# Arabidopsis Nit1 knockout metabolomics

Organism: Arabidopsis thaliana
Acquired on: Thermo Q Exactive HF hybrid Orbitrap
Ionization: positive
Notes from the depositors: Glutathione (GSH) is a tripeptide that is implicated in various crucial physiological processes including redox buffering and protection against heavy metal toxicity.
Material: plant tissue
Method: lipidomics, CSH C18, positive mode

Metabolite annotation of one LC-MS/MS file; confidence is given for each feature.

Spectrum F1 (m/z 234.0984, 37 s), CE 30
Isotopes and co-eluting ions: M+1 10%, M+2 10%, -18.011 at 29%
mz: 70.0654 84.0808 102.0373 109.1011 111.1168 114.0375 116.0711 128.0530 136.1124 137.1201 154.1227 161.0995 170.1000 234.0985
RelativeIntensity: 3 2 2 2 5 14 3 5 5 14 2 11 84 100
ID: [M+H]+ of C10H19NOS2. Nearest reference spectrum 1-isothiocyanato-8-methanesulfinyloctane, C(CCCCCCCN=C=S)S(C)=O; the fit is partial, so an isomer is as likely. Class: Sulfoxides.
Assigned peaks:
- 234.0985 = precursor
- 170.1000 = C9H16NS+ loss of CH4OS
- 161.0995 = C8H17OS+ loss of C2H3NS
- 136.1124 = C9H14N+ loss of CH6OS2
- 128.0530 = C6H10NS+
- 114.0375 = C5H8NS+

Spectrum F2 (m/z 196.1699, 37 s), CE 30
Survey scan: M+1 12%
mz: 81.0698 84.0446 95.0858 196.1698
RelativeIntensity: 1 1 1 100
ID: The ion is C12H22NO+. Confidence 1.00.
Assigned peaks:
- 196.1698 = precursor
- 95.0858 = C7H11+
- 84.0446 = C4H6NO+
- 81.0698 = C6H9+

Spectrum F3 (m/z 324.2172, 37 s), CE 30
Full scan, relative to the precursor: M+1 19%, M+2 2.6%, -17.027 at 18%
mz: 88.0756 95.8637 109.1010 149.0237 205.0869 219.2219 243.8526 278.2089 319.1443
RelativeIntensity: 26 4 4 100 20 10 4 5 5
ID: The ion is C18H30NO4+. Class: Benzene and substituted derivatives. Confidence 0.96.
Assigned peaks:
- 149.0237 = C8H5O3+
- 109.1010 = C8H13+
